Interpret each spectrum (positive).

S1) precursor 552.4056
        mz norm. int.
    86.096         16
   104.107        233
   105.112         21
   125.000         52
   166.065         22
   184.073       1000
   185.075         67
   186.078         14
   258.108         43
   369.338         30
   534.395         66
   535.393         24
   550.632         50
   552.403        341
Fragments are those of a lysophosphatidylcholine. Mass fits LPC 20:0, C28H58NO7P, as [M+H]+. tR 500 s.
Fragment ions: 104.107 = C5H14NO+ | 125.000 = C2H6O4P+ | 184.073 = C5H15NO4P+ | 552.403 = C28H59NO7P+ (precursor)

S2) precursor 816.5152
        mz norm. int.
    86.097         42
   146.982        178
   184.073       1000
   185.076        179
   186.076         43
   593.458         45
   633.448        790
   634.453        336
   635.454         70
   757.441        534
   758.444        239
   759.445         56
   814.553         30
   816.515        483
Ion formula C44H76NNaO9P+; adduct and structure open. Class: Glycerophospholipids. (p = 0.93). tR 520 s.
Fragment ions: 86.097 = C5H12N+ | 146.982 = C2H5NaO4P+ | 593.458 = C39H61O4+ | 757.441 = C41H67NaO9P+ (loss of C3H9N) | 816.515 = C44H76NNaO9P+ (precursor)

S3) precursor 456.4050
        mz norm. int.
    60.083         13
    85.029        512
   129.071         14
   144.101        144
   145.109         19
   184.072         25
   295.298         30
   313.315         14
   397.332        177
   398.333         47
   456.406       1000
Fragments are those of a acylcarnitine. Mass fits CAR 20:0, C27H53NO4, as [M+H]+. tR 524 s.
Fragment ions: 85.029 = C4H5O2+ | 144.101 = C7H14NO2+ | 295.298 = C20H39O+ | 397.332 = C24H45O4+ (loss of C3H9N) | 456.406 = C27H54NO4+ (precursor)

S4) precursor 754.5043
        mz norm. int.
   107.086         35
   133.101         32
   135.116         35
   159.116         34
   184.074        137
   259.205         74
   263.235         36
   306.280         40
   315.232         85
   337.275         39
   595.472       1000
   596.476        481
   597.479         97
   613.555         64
Ion formula C41H73NO9P+; adduct and structure open. (p = 0.92). tR 531 s.
Fragment ions: 184.074 = C5H15NO4P+ | 259.205 = C18H27O+ | 315.232 = C21H31O2+

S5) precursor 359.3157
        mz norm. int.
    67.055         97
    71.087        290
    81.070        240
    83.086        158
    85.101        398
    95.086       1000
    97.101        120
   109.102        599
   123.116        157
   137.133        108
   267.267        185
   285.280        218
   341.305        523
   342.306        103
Tentative: MG 18:0 (C21H42O4, [M+H]+). tR 548 s.
Fragment ions: 81.070 = C6H9+ | 83.086 = C6H11+ | 85.101 = C6H13+ | 95.086 = C7H11+ | 97.101 = C7H13+ | 109.102 = C8H13+ | 123.116 = C9H15+ | 137.133 = C10H17+ | 267.267 = C18H35O+ (loss of C3H8O3) | 285.280 = C18H37O2+ (loss of C3H6O2) | 341.305 = C21H41O3+ (loss of H2O)

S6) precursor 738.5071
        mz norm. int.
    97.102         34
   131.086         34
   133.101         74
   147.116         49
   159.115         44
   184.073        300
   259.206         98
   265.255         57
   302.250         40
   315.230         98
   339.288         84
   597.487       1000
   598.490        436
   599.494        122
Ion formula C41H73NO8P+; adduct and structure open. (p = 1.00). tR 559 s.
Fragment ions: 133.101 = C10H13+ | 147.116 = C11H15+ | 184.073 = C5H15NO4P+ | 259.206 = C18H27O+ | 315.230 = C21H31O2+ | 339.288 = C21H39O3+ | 597.487 = C39H65O4+

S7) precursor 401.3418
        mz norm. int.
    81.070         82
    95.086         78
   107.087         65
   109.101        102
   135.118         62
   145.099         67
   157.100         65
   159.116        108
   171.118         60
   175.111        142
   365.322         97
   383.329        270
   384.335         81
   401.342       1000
Ion formula C27H45O2+; adduct and structure open. (p = 1.00). tR 568 s.
Possible structures for C27H44O2 [M+H]+ (probability): 7-Oxocholesterol, CC(C)CCCC(C)C1CCC2C3C(=O)C=C4CC(O)CCC4(C)C3CCC12C, p=0.09 | alfacalcidol, C=C1C(=CC=C2CCCC3(C)C2CCC3C(C)CCCC(C)C)CC(O)CC1O, p=0.07 | Calcidiol, C=C1CCC(O)CC1=CC=C1CCCC2(C)C1CCC2C(C)CCCC(C)(C)O, p=0.03 | other, p=0.81
Fragment ions: 81.070 = C6H9+ | 95.086 = C7H11+ | 109.101 = C8H13+ | 159.116 = C12H15+ | 175.111 = C12H15O+ | 365.322 = C27H41+ (loss of 2 H2O) | 383.329 = C27H43O+ (loss of H2O) | 401.342 = C27H45O2+ (precursor)

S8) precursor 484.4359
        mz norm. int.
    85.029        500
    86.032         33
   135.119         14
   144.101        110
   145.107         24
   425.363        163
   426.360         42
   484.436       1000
[M+H]+ of CAR 22:0, C29H57NO4 (rule-based lipid annotation). tR 569 s.
Fragment ions: 85.029 = C4H5O2+ | 144.101 = C7H14NO2+ | 425.363 = C26H49O4+ (loss of C3H9N) | 426.360 = C25H48NO4+ (loss of C4H10) | 484.436 = C29H58NO4+ (precursor)

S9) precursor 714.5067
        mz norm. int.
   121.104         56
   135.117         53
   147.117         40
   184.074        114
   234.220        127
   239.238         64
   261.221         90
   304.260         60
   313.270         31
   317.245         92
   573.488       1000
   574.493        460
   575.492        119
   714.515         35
Ion formula C39H73NO8P+; adduct and structure open. Class: Glycerophospholipids. (p = 1.00). tR 570 s.
Fragment ions: 135.117 = C10H15+ | 147.117 = C11H15+ | 184.074 = C5H15NO4P+ | 239.238 = C16H31O+ | 261.221 = C18H29O+ | 573.488 = C37H65O4+ | 714.515 = C39H73NO8P+ (precursor)

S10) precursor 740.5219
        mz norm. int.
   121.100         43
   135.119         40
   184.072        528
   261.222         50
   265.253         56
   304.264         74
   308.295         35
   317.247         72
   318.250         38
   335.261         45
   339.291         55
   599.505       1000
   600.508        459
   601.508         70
Ion formula C41H75NO8P+; adduct and structure open. Class: Glycerophospholipids. (p = 1.00). tR 579 s.
Fragment ions: 121.100 = C9H13+ | 184.072 = C5H15NO4P+ | 261.222 = C18H29O+ | 265.253 = C18H33O+ | 304.264 = C20H34NO+ | 317.247 = C21H33O2+ | 339.291 = C21H39O3+ | 599.505 = C39H67O4+

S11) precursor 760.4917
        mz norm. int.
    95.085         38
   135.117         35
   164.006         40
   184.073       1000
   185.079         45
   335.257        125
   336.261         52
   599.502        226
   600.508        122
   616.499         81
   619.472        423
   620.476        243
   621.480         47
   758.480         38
Ion formula C43H71NO8P+; adduct and structure open. (p = 0.99). tR 581 s.
Fragment ions: 184.073 = C5H15NO4P+ | 335.257 = C21H35O3+ | 599.502 = C39H67O4+ | 600.508 = C39H68O4+• | 619.472 = C41H63O4+

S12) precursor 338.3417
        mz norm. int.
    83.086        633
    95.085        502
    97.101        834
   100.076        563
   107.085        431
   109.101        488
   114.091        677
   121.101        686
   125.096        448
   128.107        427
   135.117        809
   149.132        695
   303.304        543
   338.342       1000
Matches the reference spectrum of FA 22:1 amide: C22H43NO, ion [M+H]+. Double-bond position and branching are not determined. tR 584 s.
Fragment ions: 83.086 = C6H11+ | 95.085 = C7H11+ | 97.101 = C7H13+ | 100.076 = C5H10NO+ | 107.085 = C8H11+ | 109.101 = C8H13+ | 114.091 = C6H12NO+ | 121.101 = C9H13+ | 125.096 = C8H13O+ | 128.107 = C7H14NO+ | 135.117 = C10H15+ | 149.132 = C11H17+ | 303.304 = C22H39+ (loss of H2O + NH3) | 338.342 = C22H44NO+ (precursor)

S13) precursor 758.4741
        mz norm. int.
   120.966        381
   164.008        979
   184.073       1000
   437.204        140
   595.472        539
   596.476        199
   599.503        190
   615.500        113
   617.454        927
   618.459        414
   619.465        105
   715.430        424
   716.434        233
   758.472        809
Ion formula C41H70NNaO8P+; adduct and structure open. Class: Glycerophospholipids. (p = 0.92). tR 584 s.
Fragment ions: 164.008 = C2H8NNaO4P+ | 615.500 = C39H67O5+ | 617.454 = C39H62NaO4+ | 715.430 = C39H65NaO8P+ (loss of C2H5N) | 758.472 = C41H70NNaO8P+ (precursor)

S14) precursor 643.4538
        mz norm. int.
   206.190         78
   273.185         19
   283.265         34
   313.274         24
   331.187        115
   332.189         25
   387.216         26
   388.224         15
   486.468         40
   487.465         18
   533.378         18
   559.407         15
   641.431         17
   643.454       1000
No annotation. tR 584 s.

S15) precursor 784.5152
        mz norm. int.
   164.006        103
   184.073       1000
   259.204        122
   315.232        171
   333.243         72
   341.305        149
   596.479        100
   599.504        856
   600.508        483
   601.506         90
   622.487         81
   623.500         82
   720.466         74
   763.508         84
[M+H]+ of PS 36:4, C42H74NO10P (rule-based lipid annotation). tR 589 s.
Fragment ions: 315.232 = C21H31O2+ | 333.243 = C21H33O3+ | 341.305 = C21H41O3+ | 596.479 = C35H67NO4P+ | 599.504 = C39H67O4+

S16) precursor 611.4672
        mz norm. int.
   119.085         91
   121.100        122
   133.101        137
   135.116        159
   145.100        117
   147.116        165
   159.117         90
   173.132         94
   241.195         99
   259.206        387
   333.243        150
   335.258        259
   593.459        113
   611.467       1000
Ion formula C39H63O5+; adduct and structure open. (p = 0.99). tR 592 s.
Fragment ions: 119.085 = C9H11+ | 121.100 = C9H13+ | 133.101 = C10H13+ | 145.100 = C11H13+ | 147.116 = C11H15+ | 159.117 = C12H15+ | 173.132 = C13H17+ | 241.195 = C18H25+ | 259.206 = C18H27O+ | 333.243 = C21H33O3+ | 335.258 = C21H35O3+ | 593.459 = C39H61O4+ (loss of H2O) | 611.467 = C39H63O5+ (precursor)

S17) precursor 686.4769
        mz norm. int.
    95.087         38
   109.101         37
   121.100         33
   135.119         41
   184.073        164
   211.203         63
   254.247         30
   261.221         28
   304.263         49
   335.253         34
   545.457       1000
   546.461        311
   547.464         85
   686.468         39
Ion formula C37H69NO8P+; adduct and structure open. Class: Glycerophospholipids. (p = 1.00). tR 597 s.
Fragment ions: 184.073 = C5H15NO4P+ | 304.263 = C20H34NO+ | 545.457 = C35H61O4+ | 686.468 = C37H69NO8P+ (precursor)

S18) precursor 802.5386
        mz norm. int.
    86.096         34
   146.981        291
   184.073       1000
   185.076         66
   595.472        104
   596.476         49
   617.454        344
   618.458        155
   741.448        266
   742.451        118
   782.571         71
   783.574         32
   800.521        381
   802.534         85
C46H77NO8P+; most likely C46H76NO8P as [M+H]+. No structure assigned. (p = 0.94). tR 602 s.
Fragment ions: 184.073 = C5H15NO4P+ | 802.534 = C46H77NO8P+ (precursor)

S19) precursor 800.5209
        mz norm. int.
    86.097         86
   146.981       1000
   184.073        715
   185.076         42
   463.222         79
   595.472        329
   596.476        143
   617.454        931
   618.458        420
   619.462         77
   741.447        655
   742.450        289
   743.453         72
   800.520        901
Ion formula C44H76NNaO8P+; adduct and structure open. (p = 0.97). tR 605 s.
Fragment ions: 86.097 = C5H12N+ | 146.981 = C2H5NaO4P+ | 741.447 = C41H67NaO8P+ (loss of C3H9N) | 800.520 = C44H76NNaO8P+ (precursor)

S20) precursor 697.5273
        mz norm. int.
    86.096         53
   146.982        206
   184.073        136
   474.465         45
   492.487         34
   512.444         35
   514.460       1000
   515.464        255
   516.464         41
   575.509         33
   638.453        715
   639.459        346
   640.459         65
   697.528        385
[M+Na]+ of SM 32:1;O2, C37H75N2O6P. (p = 0.95). tR 610 s.
Fragment ions: 86.096 = C5H12N+ | 146.982 = C2H5NaO4P+ | 638.453 = C34H66NNaO6P+ (loss of C3H9N) | 697.528 = C37H75N2NaO6P+ (precursor)

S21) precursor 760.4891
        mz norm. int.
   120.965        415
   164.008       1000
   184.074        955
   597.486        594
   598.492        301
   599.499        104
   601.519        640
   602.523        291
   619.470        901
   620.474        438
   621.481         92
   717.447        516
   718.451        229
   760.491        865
Ion formula C41H72NNaO8P+; adduct and structure open. Class: Glycerophospholipids. (p = 0.98). tR 611 s.
Fragment ions: 164.008 = C2H8NNaO4P+ | 599.499 = C37H68NaO4+ | 717.447 = C39H67NaO8P+ (loss of C2H5N) | 760.491 = C41H72NNaO8P+ (precursor)

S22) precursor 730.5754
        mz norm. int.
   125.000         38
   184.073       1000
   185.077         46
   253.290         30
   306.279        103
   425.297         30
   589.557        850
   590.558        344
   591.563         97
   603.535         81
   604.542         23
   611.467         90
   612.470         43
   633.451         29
Ion formula C41H81NO7P+; adduct and structure open. (p = 0.99). tR 616 s.
Fragment ions: 184.073 = C5H15NO4P+ | 306.279 = C20H36NO+ | 589.557 = C39H73O3+ | 603.535 = C39H71O4+

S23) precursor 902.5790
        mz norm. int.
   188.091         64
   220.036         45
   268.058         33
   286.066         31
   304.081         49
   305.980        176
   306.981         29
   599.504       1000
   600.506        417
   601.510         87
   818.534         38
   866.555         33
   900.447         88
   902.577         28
C47H85NO13P+; most likely C47H84NO13P as [M+H]+. No structure assigned. (p = 0.96). tR 621 s.
Possible structures for C47H84NO13P [M+H]+ (probability): CCCCCC=CCC=CCCCCCCCC(=O)OCC(COP(=O)(O)OCCNCC1(O)OCC(O)C(O)C1O)OC(=O)CCCCCCCC=CCC=CCCCCC (in silico), p=0.22 | other, p=0.78
Fragment ions: 188.091 = C8H14NO4+ | 220.036 = C7H11NO5P+ | 304.081 = C15H14NO6+ | 599.504 = C39H67O4+ | 902.577 = C47H85NO13P+ (precursor)

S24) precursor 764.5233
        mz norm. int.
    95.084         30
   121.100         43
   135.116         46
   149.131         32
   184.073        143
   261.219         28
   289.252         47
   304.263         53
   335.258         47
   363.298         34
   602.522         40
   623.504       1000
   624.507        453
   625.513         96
Ion formula C43H75NO8P+; adduct and structure open. (p = 0.99). tR 629 s.
Fragment ions: 121.100 = C9H13+ | 135.116 = C10H15+ | 184.073 = C5H15NO4P+ | 289.252 = C20H33O+ | 304.263 = C20H34NO+ | 335.258 = C21H35O3+ | 623.504 = C41H67O4+

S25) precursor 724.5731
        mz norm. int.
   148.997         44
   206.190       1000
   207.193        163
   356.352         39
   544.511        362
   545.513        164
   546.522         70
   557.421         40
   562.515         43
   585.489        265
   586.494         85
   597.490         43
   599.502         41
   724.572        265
[M+H]+ of HexCer 36:3;O2, C42H77NO8. (p = 0.90). tR 640 s.
Fragment ions: 206.190 = C14H24N+ | 544.511 = C36H66NO2+ | 546.522 = C36H68NO2+ | 597.490 = C39H65O4+ | 599.502 = C39H67O4+ | 724.572 = C42H78NO8+ (precursor)

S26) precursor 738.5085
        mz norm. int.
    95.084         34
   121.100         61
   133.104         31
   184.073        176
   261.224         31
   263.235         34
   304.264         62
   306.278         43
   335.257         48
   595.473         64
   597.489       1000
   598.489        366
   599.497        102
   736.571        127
Ion formula C41H73NO8P+; adduct and structure open. Class: Glycerophospholipids. (p = 1.00). tR 643 s.
Fragment ions: 121.100 = C9H13+ | 184.073 = C5H15NO4P+ | 304.264 = C20H34NO+ | 306.278 = C20H36NO+ | 335.257 = C21H35O3+ | 595.473 = C39H63O4+ | 597.489 = C39H65O4+

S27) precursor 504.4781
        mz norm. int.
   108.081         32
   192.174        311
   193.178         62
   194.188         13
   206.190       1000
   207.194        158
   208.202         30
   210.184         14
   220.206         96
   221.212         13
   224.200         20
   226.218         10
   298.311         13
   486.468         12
Level 4: C33H62NO2+. tR 649 s.
Fragment ions: 192.174 = C13H22N+ | 206.190 = C14H24N+ | 220.206 = C15H26N+

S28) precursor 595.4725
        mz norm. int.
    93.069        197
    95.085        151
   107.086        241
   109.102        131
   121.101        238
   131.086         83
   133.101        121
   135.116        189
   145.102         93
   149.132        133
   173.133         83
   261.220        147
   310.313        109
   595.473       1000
Ion formula C39H63O4+; adduct and structure open. (p = 1.00). tR 651 s.
Fragment ions: 93.069 = C7H9+ | 95.085 = C7H11+ | 107.086 = C8H11+ | 109.102 = C8H13+ | 121.101 = C9H13+ | 131.086 = C10H11+ | 133.101 = C10H13+ | 135.116 = C10H15+ | 145.102 = C11H13+ | 149.132 = C11H17+ | 173.133 = C13H17+ | 261.220 = C18H29O+ | 595.473 = C39H63O4+ (precursor)

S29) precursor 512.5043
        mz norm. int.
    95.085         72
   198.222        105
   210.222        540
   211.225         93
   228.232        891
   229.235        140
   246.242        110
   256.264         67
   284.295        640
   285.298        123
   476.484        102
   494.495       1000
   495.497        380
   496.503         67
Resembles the [M+H]+ spectrum of Cer 38:0;O2 (m/z 596.5976); the precursor differs by -C6H12. That gives C32H65NO3 ([M+H]+). Reads as C6H12 fewer (shorter chain). Treat the relationship as a lead only. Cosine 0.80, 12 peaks. tR 661 s.
Fragment ions: 95.085 = C7H11+ | 198.222 = C13H28N+ | 210.222 = C14H28N+ | 228.232 = C14H30NO+ | 246.242 = C14H32NO2+ | 284.295 = C18H38NO+ | 476.484 = C32H62NO+ (loss of 2 H2O) | 494.495 = C32H64NO2+ (loss of H2O)

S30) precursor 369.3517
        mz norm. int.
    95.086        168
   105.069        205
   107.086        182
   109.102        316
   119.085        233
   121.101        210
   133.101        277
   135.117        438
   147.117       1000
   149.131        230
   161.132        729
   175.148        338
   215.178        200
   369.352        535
Ion formula C27H45+; adduct and structure open. (p = 1.00). tR 661 s.
Fragment ions: 95.086 = C7H11+ | 105.069 = C8H9+ | 107.086 = C8H11+ | 109.102 = C8H13+ | 119.085 = C9H11+ | 121.101 = C9H13+ | 133.101 = C10H13+ | 135.117 = C10H15+ | 147.117 = C11H15+ | 149.131 = C11H17+ | 161.132 = C12H17+ | 175.148 = C13H19+ | 215.178 = C16H23+ | 369.352 = C27H45+ (precursor)

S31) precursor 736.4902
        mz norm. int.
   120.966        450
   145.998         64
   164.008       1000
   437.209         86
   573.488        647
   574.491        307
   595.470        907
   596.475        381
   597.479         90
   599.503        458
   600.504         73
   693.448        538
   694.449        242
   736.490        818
C39H72NNaO8P+; most likely C39H72NO8P as [M+Na]+. No structure assigned. (p = 0.99). tR 711 s.
Fragment ions: 145.998 = C2H6NNaO3P+ | 164.008 = C2H8NNaO4P+ | 573.488 = C37H65O4+ | 693.448 = C37H67NaO8P+ (loss of C2H5N) | 736.490 = C39H72NNaO8P+ (precursor)

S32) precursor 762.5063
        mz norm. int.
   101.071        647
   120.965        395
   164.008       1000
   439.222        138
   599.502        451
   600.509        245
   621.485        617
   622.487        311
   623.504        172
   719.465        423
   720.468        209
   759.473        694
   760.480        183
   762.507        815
Ion formula C41H74NNaO8P+; adduct and structure open. (p = 0.94). tR 712 s.
Fragment ions: 164.008 = C2H8NNaO4P+ | 439.222 = C21H37NaO6P+ | 719.465 = C39H69NaO8P+ (loss of C2H5N) | 762.507 = C41H74NNaO8P+ (precursor)

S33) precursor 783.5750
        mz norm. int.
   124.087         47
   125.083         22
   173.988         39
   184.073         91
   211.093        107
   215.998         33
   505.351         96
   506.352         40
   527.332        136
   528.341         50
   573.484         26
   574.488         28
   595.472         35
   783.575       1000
Unassigned. tR 715 s.

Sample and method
Source given for the study: food metagenome
Acquired on: maXis
This injection: material: silkworm; method: C18 reverse phase, positive ESI, maXis Impact HD; extract: ethanol-water (19:1)
Project: GFOP - Food - Italy - Italy plate2
Keywords: food, Italy
